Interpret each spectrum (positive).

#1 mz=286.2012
111.0441 (100, C6H7O2+), 237.1485 (35, C14H21O3+ loss of CH7NO), 219.1381 (29, C14H19O2+ loss of CH9NO2), 233.1542 (21, C15H21O2+ loss of 2 H2O + NH3), 143.0704 (18, C7H11O3+), 159.1169 (16, C12H15+), 121.1013 (15, C9H13+), 269.1749 (14, C15H25O4+ loss of NH3), 201.1272 (10, C14H17O+ loss of CH11NO3), 173.1327 (8, C13H17+), 179.1068 (8), 209.1174 (7, C12H17O3+ loss of C3H11NO), 251.1648 (6, C15H23O3+ loss of H2O + NH3), 183.1171 (6, C14H15+), 269.1392 (6), 119.0856 (6, C9H11+), 177.0914 (5), 232.1417 (5), 237.1124 (5), 250.1525 (5), 177.1274 (5, C12H17O+), 161.0959 (4)
Composition C15H28NO4+; not identified further. (p = 1.00). Eluted at 17.4 min.

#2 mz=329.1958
247.1332 (100, C15H19O3+ loss of C2H10O3), 279.1594 (68, C16H23O4+ loss of CH6O2), 149.0599 (46, C9H9O2+), 265.1438 (37, C15H21O4+ loss of C2H8O2), 158.1177 (20), 219.1383 (18, C14H19O2+), 98.9842 (15), 159.1218 (12), 229.1225 (11, C15H17O2+), 176.1284 (11), 201.1273 (10, C14H17O+), 205.1227 (7), 311.1653 (6), 125.0599 (6, C7H9O2+), 183.1170 (6, C14H15+), 177.1326 (5), 140.1073 (5), 269.1536 (5), 237.1487 (5, C14H21O3+ loss of C3H8O3), 283.1699 (4), 311.2414 (4)
C17H29O6+; most likely C17H28O6 as [M+H]+. No structure assigned. (p = 0.92). Eluted at 17.7 min.

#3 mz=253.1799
235.1695 (100, C15H23O2+ loss of H2O), 189.1639 (48, C14H21+ loss of CH2O2 + H2O), 253.1808 (33, C15H25O3+ precursor), 175.1483 (28, C13H19+ loss of C2H6O3), 217.1588 (20, C15H21O+ loss of 2 H2O), 207.1745 (18, C14H23O+ loss of CH2O2), 133.1013 (17, C10H13+), 193.1225 (17, C12H17O2+ loss of C3H8O), 221.1174 (16), 147.1170 (16, C11H15+), 179.1068 (15, C11H15O2+ loss of C4H10O), 175.1120 (13, C12H15O+ loss of C3H10O2), 73.0649 (13), 119.0857 (11, C9H11+), 131.0704 (10), 109.1012 (10, C8H13+), 95.0856 (10, C7H11+), 121.1014 (9, C9H13+), 235.1332 (9), 203.1069 (8), 107.0855 (8, C8H11+), 193.0863 (8)
Level 3: related to the [M+H]+ ion of parthenolide, C=C1C(=O)OC2C1CCC(C)=CCCC1(C)OC21, with +H4 (+4.0313 Da). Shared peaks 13, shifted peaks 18. That gives C15H24O3 ([M+H]+). Likely change: four more hydrogens. The link is tentative. Eluted at 17.5 min.

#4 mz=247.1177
101.0234 (100, C4H5O3+), 187.1118 (18), 69.0700 (16, C5H9+), 229.1226 (14), 173.0963 (11), 119.0339 (10, C4H7O4+), 187.0758 (9), 159.1169 (9), 201.1279 (8), 197.1172 (8), 131.0857 (8, C10H11+), 145.1012 (8), 219.1384 (8), 215.1068 (7), 149.0961 (7, C10H13O+ loss of CH6O5), 97.0649 (6, C6H9O+), 187.1482 (6), 173.1323 (6), 107.0854 (6, C8H11+), 187.0971 (6, C9H15O4+ loss of C2H4O2), 95.0856 (6, C7H11+), 129.0910 (6, C7H13O2+)
C11H19O6+; most likely C11H18O6 as [M+H]+. No structure assigned. (p = 0.91). Eluted at 17.5 min.

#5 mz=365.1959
365.1949 (100, C20H29O6+ precursor), 347.1853 (59, C20H27O5+ loss of H2O), 287.1645 (52, C18H23O3+ loss of C2H6O3), 333.1700 (52, C19H25O5+ loss of CH4O), 305.1750 (38, C18H25O4+ loss of C2H4O2), 315.1592 (35, C19H23O4+ loss of CH6O2), 305.1382 (32, C17H21O5+ loss of C3H8O), 273.1127 (30), 273.1487 (30, C17H21O3+ loss of C3H8O3), 245.1177 (29, C15H17O3+), 259.1698 (29, C17H23O2+), 287.1283 (29, C17H19O4+ loss of C3H10O2), 301.1801 (25, C19H25O3+ loss of CH2O2 + H2O), 255.1383 (24, C17H19O2+), 319.1899 (24, C19H27O4+ loss of CH2O2), 245.1540 (24, C16H21O2+), 333.1321 (23), 217.1223 (22, C14H17O2+), 269.1536 (22, C18H21O2+ loss of C2H8O4), 213.1278 (21, C15H17O+), 227.1441 (21, C16H19O+), 259.1334 (21, C16H19O3+)
C20H29O6+; most likely C20H28O6 as [M+H]+. No structure assigned. (p = 0.83). Eluted at 17.8 min.

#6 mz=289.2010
207.1382 (100, C13H19O2+ loss of C2H10O3), 189.1276 (48, C13H17O+), 239.1645 (45, C14H23O3+ loss of CH6O2), 161.1326 (32, C12H17+), 171.1171 (19, C13H15+), 165.0913 (16), 271.1696 (15), 147.1170 (15, C11H15+), 229.1227 (14), 179.1433 (12, C12H19O+), 225.1488 (11, C13H21O3+ loss of C2H8O2), 197.1174 (11), 243.1384 (10), 119.0856 (10, C9H11+), 271.1331 (10), 137.0963 (9, C9H13O+), 257.1175 (9), 111.0441 (9, C6H7O2+), 211.1120 (9), 215.1072 (9), 123.0805 (9, C8H11O+), 271.1899 (8, C15H27O4+ loss of H2O)
C15H29O5+; most likely C15H28O5 as [M+H]+. No structure assigned. (p = 0.97). Eluted at 17.6 min.

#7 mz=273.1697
227.1279 (100, C12H19O4+ loss of C2H6O), 209.1174 (71, C12H17O3+ loss of C2H8O2), 163.1118 (38, C11H15O+), 191.1068 (31, C12H15O2+ loss of C2H10O3), 139.1119 (27, C9H15O+), 167.1068 (24, C10H15O2+), 241.1435 (20, C13H21O4+ loss of CH4O), 145.1014 (13, C11H13+), 181.1225 (10, C11H17O2+ loss of C3H8O3), 195.1383 (9, C12H19O2+ loss of C2H6O3), 125.0598 (8, C7H9O2+), 121.1013 (8, C9H13+), 135.1171 (7, C10H15+), 95.0856 (5, C7H11+), 97.0650 (5, C6H9O+), 131.0856 (4, C10H11+), 213.1487 (4, C12H21O3+ loss of C2H4O2), 149.0964 (4, C10H13O+)
C14H25O5+; most likely C14H24O5 as [M+H]+. No structure assigned. (p = 1.00). Eluted at 17.6 min.

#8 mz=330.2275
263.1644 (100, C16H23O3+ loss of CH9NO2), 95.0492 (33, C6H7O+), 295.1908 (26, C17H27O4+ loss of H2O + NH3), 221.1537 (18, C14H21O2+), 281.1752 (11, C16H25O4+ loss of CH7NO), 245.1536 (9, C16H21O2+ loss of CH11NO3), 205.1228 (7), 163.1118 (6, C11H15O+), 111.0443 (6, C6H7O2+), 237.1493 (5, C14H21O3+ loss of C3H11NO2), 313.1648 (5), 280.1629 (5), 313.2010 (5, C17H29O5+ loss of NH3), 281.1388 (5), 203.1433 (4, C14H19O+)
C17H32NO5+; most likely C17H28O5 as [M+NH4]+. No structure assigned. (p = 0.97). Eluted at 17.6 min.

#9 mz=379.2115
361.2013 (100, C21H29O5+ loss of H2O), 287.1276 (85), 149.0599 (68, C9H9O2+), 273.1126 (64), 379.2123 (64, C21H31O6+ precursor), 329.1745 (62, C20H25O4+ loss of CH6O2), 293.1537 (60, C20H21O2+ loss of CH10O4), 311.1638 (56, C20H23O3+ loss of CH8O3), 347.1494 (54), 269.1536 (50, C18H21O2+), 301.1438 (49, C18H21O4+ loss of C3H10O2), 301.1800 (48, C19H25O3+ loss of C2H6O3), 305.1380 (46, C17H21O5+ loss of C4H10O), 191.0705 (45, C11H11O3+), 319.1540 (45, C18H23O5+ loss of C3H8O), 203.1068 (44, C13H15O2+), 227.1068 (42), 287.1646 (41, C18H23O3+ loss of C3H8O3), 259.1329 (40, C16H19O3+), 255.1019 (40), 221.1178 (37, C13H17O3+), 343.1906 (36, C21H27O4+ loss of 2 H2O)
Composition C21H31O6+; not identified further. (p = 0.99). Eluted at 17.5 min.

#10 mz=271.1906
235.1694 (100, C15H23O2+ loss of 2 H2O), 207.1381 (99, C13H19O2+ loss of C2H8O2), 168.0889 (61), 189.1276 (51, C13H17O+ loss of C2H10O3), 239.1643 (49, C14H23O3+ loss of CH4O), 161.1325 (43, C12H17+), 179.1068 (32), 133.1014 (31, C10H13+), 147.1168 (30, C11H15+), 207.1016 (30), 175.1483 (29, C13H19+ loss of C2H8O4), 171.1169 (28, C13H15+), 95.0856 (28, C7H11+), 225.1489 (26, C13H21O3+ loss of C2H6O), 179.1434 (25, C12H19O+ loss of C3H8O3), 207.1745 (25, C14H23O+ loss of CH2O2 + H2O), 239.1281 (23), 211.1124 (23), 221.1536 (22, C14H21O2+ loss of CH6O2), 119.0857 (22, C9H11+), 193.1225 (22, C12H17O2+ loss of C3H10O2), 221.1173 (21)
Composition C15H27O4+; not identified further. (p = 1.00). Eluted at 17.7 min.

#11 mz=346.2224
279.1594 (100, C16H23O4+ loss of CH9NO2), 247.1332 (81, C15H19O3+ loss of C2H13NO3), 265.1437 (34, C15H21O4+ loss of C2H11NO2), 149.0599 (25, C9H9O2+), 219.1385 (12, C14H19O2+), 311.1855 (12, C17H27O5+ loss of H2O + NH3), 297.1701 (8, C16H25O5+ loss of CH7NO), 229.1226 (8, C15H17O2+), 262.1474 (7), 212.1649 (7, C12H22NO2+), 201.1277 (6, C14H17O+), 237.1486 (5, C14H21O3+), 202.1263 (4)
C17H32NO6+; most likely C17H28O6 as [M+NH4]+. No structure assigned. (p = 0.98). Eluted at 17.7 min.

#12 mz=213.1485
95.0856 (100, C7H11+), 195.1380 (70, C12H19O2+ loss of H2O), 153.1275 (58, C10H17O+ loss of C2H4O2), 135.1169 (57, C10H15+ loss of C2H6O3), 181.1223 (49, C11H17O2+ loss of CH4O), 199.1329 (42), 139.1118 (37, C9H15O+ loss of C3H6O2), 121.1012 (31, C9H13+ loss of C3H8O3), 213.1490 (29, C12H21O3+ precursor), 163.1118 (24, C11H15O+ loss of CH6O2), 109.1013 (22, C8H13+), 107.0856 (21, C8H11+), 153.0911 (21, C9H13O2+ loss of C3H8O), 167.1431 (19), 93.0699 (18, C7H9+), 123.0805 (16, C8H11O+ loss of C4H10O2), 111.0805 (15, C7H11O+), 137.1326 (15, C10H17+ loss of C2H4O3), 81.0699 (14, C6H9+), 139.0755 (12, C8H11O2+ loss of C4H10O), 69.0700 (12, C5H9+), 83.0856 (12, C6H11+)
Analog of Methyl jasmonate (CCC=CCC1C(=O)CCC1CC(=O)OC); mass difference -12.0000, -C. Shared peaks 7, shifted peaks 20. So [M+H]+ of C12H20O3. The scaffold is a hypothesis. Eluted at 17.4 min.

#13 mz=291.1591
291.1589 (100, C17H23O4+ precursor), 193.0861 (98, C11H13O3+ loss of C6H10O), 99.0806 (40, C6H11O+), 231.1381 (38, C15H19O2+ loss of C2H4O2), 161.0599 (33, C10H9O2+), 273.1488 (30, C17H21O3+ loss of H2O), 273.1853 (28), 213.1275 (24, C15H17O+ loss of C2H6O3), 151.0755 (23, C9H11O2+), 259.1326 (22, C16H19O3+ loss of CH4O), 231.1023 (21, C14H15O3+ loss of C3H8O), 245.1541 (18, C16H21O2+ loss of CH2O2), 171.1169 (17, C13H15+), 217.1228 (16, C14H17O2+ loss of C3H6O2), 217.0862 (15, C13H13O3+ loss of C4H10O), 203.1069 (14, C13H15O2+ loss of C4H8O2), 185.1325 (13, C14H17+), 159.1174 (13, C12H15+), 189.0912 (13, C12H13O2+), 157.1015 (12, C12H13+), 199.1121 (12, C14H15O+ loss of C3H8O3), 187.1120 (12, C13H15O+)
Composition C17H23O4+; not identified further. (p = 1.00). Eluted at 17.8 min.

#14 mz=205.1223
87.0442 (100, C4H7O2+), 205.1225 (79, C13H17O2+ precursor), 173.0365 (31), 145.1013 (16, C11H13+ loss of C2H4O2), 187.1119 (15, C13H15O+ loss of H2O), 149.0235 (14), 163.1120 (11, C11H15O+ loss of C2H2O), 159.1170 (11, C12H15+ loss of CH2O2), 131.0857 (11, C10H11+ loss of C3H6O2), 93.0700 (10, C7H9+), 173.0963 (10, C12H13O+ loss of CH4O), 135.0442 (10, C8H7O2+ loss of C5H10), 121.0649 (9, C8H9O+ loss of C5H8O), 145.0650 (8, C10H9O+ loss of C3H8O), 177.0912 (7, C11H13O2+ loss of C2H4), 109.0649 (7, C7H9O+ loss of C6H8O), 137.0598 (6, C8H9O2+ loss of C5H8), 145.0415 (6), 159.0805 (6, C11H11O+ loss of C2H6O), 129.0465 (5), 161.0729 (5), 177.1277 (5, C12H17O+ loss of CO)
Composition C13H17O2+; not identified further. (p = 0.99). Eluted at 17.5 min.

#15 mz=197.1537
121.1013 (100, C9H13+ loss of C3H8O2), 147.1169 (69, C11H15+ loss of CH6O2), 81.0700 (65, C6H9+), 179.1432 (58, C12H19O+ loss of H2O), 123.1169 (56, C9H15+ loss of C3H6O2), 161.1326 (46, C12H17+ loss of 2 H2O), 151.1119 (46, C10H15O+ loss of C2H6O), 95.0856 (45, C7H11+), 197.1537 (43, C12H21O2+ precursor), 137.1326 (39, C10H17+ loss of C2H4O2), 165.1276 (37, C11H17O+ loss of CH4O), 119.0857 (32, C9H11+ loss of C3H10O2), 123.0805 (29, C8H11O+ loss of C4H10O), 107.0856 (29, C8H11+ loss of C4H10O2), 179.1069 (29), 133.1013 (25, C10H13+ loss of C2H8O2), 109.1013 (25, C8H13+ loss of C4H8O2), 105.0700 (25, C8H9+ loss of C4H12O2), 137.0962 (24, C9H13O+ loss of C3H8O), 165.0911 (20), 93.0700 (16, C7H9+), 67.0544 (16, C5H7+)
Composition C12H21O2+; not identified further. (p = 1.00). Eluted at 17.5 min.

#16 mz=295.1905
263.1644 (100, C16H23O3+ loss of CH4O), 263.1283 (82), 277.1800 (81, C17H25O3+ loss of H2O), 295.1900 (73, C17H27O4+ precursor), 217.1227 (72, C14H17O2+ loss of C3H10O2), 203.1068 (66), 235.1330 (63, C14H19O3+ loss of C3H8O), 175.1121 (45, C12H15O+), 217.1590 (44, C15H21O+ loss of C2H6O3), 245.1174 (44), 277.1445 (43), 231.1020 (43), 245.1539 (43, C16H21O2+ loss of CH6O2), 95.0493 (42, C6H7O+), 125.0962 (40, C8H13O+), 137.0600 (37, C8H9O2+), 133.1015 (36, C10H13+), 189.1276 (36, C13H17O+), 161.0964 (36, C11H13O+), 147.1168 (34, C11H15+), 215.7547 (34), 221.1176 (33, C13H17O3+ loss of C4H10O)
Composition C17H27O4+; not identified further. (p = 0.98). Eluted at 17.5 min.

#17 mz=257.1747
207.1381 (100, C13H19O2+ loss of CH6O2), 179.1431 (100, C12H19O+ loss of C2H6O3), 225.1486 (55, C13H21O3+ loss of CH4O), 161.1326 (31, C12H17+ loss of C2H8O4), 71.0492 (30, C4H7O+), 127.0754 (27, C7H11O2+), 239.1646 (25, C14H23O3+ loss of H2O), 109.0649 (16, C7H9O+), 123.0806 (14, C8H11O+), 93.0700 (14, C7H9+), 165.0913 (13), 137.0963 (12, C9H13O+), 119.0857 (12, C9H11+), 197.1535 (11, C12H21O2+ loss of C2H4O2), 147.1172 (10, C11H15+), 169.1225 (10, C10H17O2+ loss of C4H8O2), 109.1014 (9, C8H13+), 189.1274 (9, C13H17O+ loss of CH8O3), 165.1274 (8, C11H17O+ loss of C3H8O3), 225.1121 (7), 95.0855 (7, C7H11+), 193.1221 (7, C12H17O2+ loss of C2H8O2)
Composition C14H25O4+; not identified further. (p = 1.00). Eluted at 17.7 min.

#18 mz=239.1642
207.1382 (100, C13H19O2+ loss of CH4O), 193.1225 (76, C12H17O2+ loss of C2H6O), 239.1644 (75, C14H23O3+ precursor), 155.0704 (60, C8H11O3+ loss of C6H12), 109.1013 (51, C8H13+), 179.1068 (51, C11H15O2+ loss of C3H8O), 133.1013 (36, C10H13+), 119.0857 (36, C9H11+), 179.1431 (36, C12H19O+ loss of C2H4O2), 161.1327 (35, C12H17+ loss of C2H6O3), 165.0912 (33, C10H13O2+ loss of C4H10O), 221.1537 (31, C14H21O2+ loss of H2O), 207.1017 (31), 161.0963 (31, C11H13O+ loss of C3H10O2), 123.0806 (30, C8H11O+), 137.0962 (26, C9H13O+), 121.1012 (25, C9H13+), 183.0654 (25), 151.1120 (23, C10H15O+ loss of C4H8O2), 109.0649 (22, C7H9O+), 147.1170 (22, C11H15+ loss of C3H8O3), 175.1484 (21, C13H19+ loss of CH2O2 + H2O)
Composition C14H23O3+; not identified further. (p = 1.00). Eluted at 17.7 min.

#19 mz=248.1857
231.1593 (100, C12H23O4+ loss of NH3), 153.1275 (34, C10H17O+ loss of C2H9NO3), 135.1169 (30, C10H15+), 185.1537 (11, C11H21O2+ loss of CH5NO2), 163.1118 (9, C11H15O+ loss of CH11NO3), 217.1437 (4, C11H21O4+ loss of CH5N), 97.0649 (4, C6H9O+)
C12H26NO4+; most likely C12H22O4 as [M+NH4]+. No structure assigned. (p = 0.99). Eluted at 17.7 min.
Structure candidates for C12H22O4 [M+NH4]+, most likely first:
  Dodecanedioic acid, O=C(O)CCCCCCCCCCC(=O)O, p=30%
  11-methoxy-11-oxoundecanoic acid, COC(=O)CCCCCCCCCC(=O)O, p=28%
  something else, p=42%

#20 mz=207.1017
175.0755 (100, C11H11O2+ loss of CH4O), 207.1017 (22, C12H15O3+ precursor), 189.1275 (19), 147.1169 (15), 147.0806 (14, C10H11O+ loss of C2H4O2), 161.1326 (13), 161.0962 (12, C11H13O+ loss of CH2O2), 119.0856 (11, C9H11+ loss of C3H4O3), 133.1013 (10, C10H13+ loss of C2H2O3), 189.0912 (9, C12H13O2+ loss of H2O), 165.1274 (7), 179.1431 (6), 171.1169 (6), 105.0700 (6, C8H9+), 123.1168 (6, C9H15+ loss of C3O3), 123.0804 (5, C8H11O+ loss of C4H4O2), 109.0648 (5, C7H9O+ loss of C5H6O2), 189.1639 (5), 175.1119 (5), 85.0285 (4, C4H5O2+), 165.0911 (4, C10H13O2+ loss of C2H2O), 93.0700 (4, C7H9+)
Composition C12H15O3+; not identified further. (p = 0.99). Eluted at 17.6 min.

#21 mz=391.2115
173.0963 (100, C12H13O+), 149.0235 (49, C8H5O3+), 391.2104 (44, C22H31O6+ precursor), 299.1645 (38, C19H23O3+ loss of C3H8O3), 373.2011 (33, C22H29O5+ loss of H2O), 359.1487 (32), 285.1491 (27, C18H21O3+), 331.1545 (26, C19H23O5+ loss of C3H8O), 373.1635 (24), 345.1700 (23, C20H25O5+ loss of C2H6O), 281.1541 (22, C19H21O2+), 313.1451 (21), 359.1852 (21, C21H27O5+ loss of CH4O), 327.1592 (21, C20H23O4+ loss of C2H8O2), 299.1277 (21), 313.1802 (20, C20H25O3+ loss of C2H6O3), 271.1337 (20, C17H19O3+), 253.1222 (20), 341.1755 (19, C21H25O4+ loss of CH6O2), 171.1172 (19, C13H15+), 345.2062 (17, C21H29O4+ loss of CH2O2), 229.1226 (15, C15H17O2+)
Composition C22H31O6+; not identified further. (p = 1.00). Eluted at 17.6 min.

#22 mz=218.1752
187.1330 (100, C10H19O3+ loss of CH5N), 123.1169 (71, C9H15+ loss of C2H9NO3), 169.1224 (16, C10H17O2+ loss of CH7NO), 151.1119 (14, C10H15O+ loss of CH9NO2), 133.1013 (13, C10H13+ loss of CH11NO3), 201.1486 (13, C11H21O3+ loss of NH3), 81.0699 (8, C6H9+), 141.1276 (7, C9H17O+ loss of C2H7NO2)
Composition C11H24NO3+; not identified further. (p = 1.00). Eluted at 17.4 min.

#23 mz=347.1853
347.1849 (100, C20H27O5+ precursor), 151.0756 (50, C9H11O2+), 329.1752 (45, C20H25O4+ loss of H2O), 287.1646 (42, C18H23O3+ loss of C2H4O2), 287.1278 (34, C17H19O4+ loss of C3H8O), 269.1537 (31, C18H21O2+ loss of C2H6O3), 315.1583 (30), 301.1799 (30, C19H25O3+ loss of CH2O2), 301.1441 (22, C18H21O4+ loss of C2H6O), 269.1181 (21, C17H17O3+ loss of C3H10O2), 297.1491 (20, C19H21O3+ loss of CH6O2), 329.1394 (19), 255.1381 (19, C17H19O2+ loss of C3H8O3), 241.1228 (19, C16H17O2+), 241.1584 (19, C17H21O+), 273.1487 (19, C17H21O3+ loss of C3H6O2), 213.1277 (18, C15H17O+), 283.1699 (18, C19H23O2+ loss of CH2O2 + H2O), 115.0390 (18, C5H7O3+), 227.1067 (18, C15H15O2+), 315.1207 (17), 185.1329 (16, C14H17+)
Composition C20H27O5+; not identified further. (p = 0.99). Eluted at 17.6 min.

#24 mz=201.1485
123.1169 (100, C9H15+ loss of C2H6O3), 81.0700 (32, C6H9+), 151.1119 (14, C10H15O+ loss of CH6O2), 67.0544 (11, C5H7+), 187.1331 (9, C10H19O3+ loss of CH2), 169.1224 (8, C10H17O2+ loss of CH4O), 133.1013 (7, C10H13+ loss of CH8O3)
C11H21O3+; most likely C11H20O3 as [M+H]+. No structure assigned. (p = 0.96). Eluted at 17.7 min.

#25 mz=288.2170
239.1643 (100, C14H23O3+ loss of CH7NO), 175.1483 (34, C13H19+), 109.1013 (19, C8H13+), 221.1538 (14, C14H21O2+ loss of CH9NO2), 137.0962 (11, C9H13O+), 175.0966 (10, C8H15O4+), 253.1801 (9, C15H25O3+ loss of H2O + NH3), 143.0704 (8, C7H11O3+), 161.0810 (8, C7H13O4+), 177.1639 (8, C13H21+), 271.1901 (7, C15H27O4+ loss of NH3), 121.1013 (7, C9H13+), 211.1696 (6, C13H23O2+ loss of C2H7NO2), 95.0856 (6, C7H11+), 193.1591 (5, C13H21O+ loss of C2H9NO3), 147.1169 (5, C11H15+), 147.0651 (5, C6H11O4+), 155.1069 (4, C9H15O2+), 173.1175 (4, C9H17O3+), 211.1332 (4, C12H19O3+ loss of C3H11NO), 165.1273 (4), 115.0390 (4, C5H7O3+)
Composition C15H30NO4+; not identified further. (p = 1.00). Eluted at 17.7 min.

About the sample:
Listed for the study as a whole: Synechococcus, environmental samples
Mass spectrometer: Q Exactive HF
Preparation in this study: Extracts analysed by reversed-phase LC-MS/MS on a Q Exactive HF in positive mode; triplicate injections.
Sample metadata: method: positive mode LC-MS/MS, Q Exactive HF
Data set: DOM Interlab-LCMS 2021 - Lab24
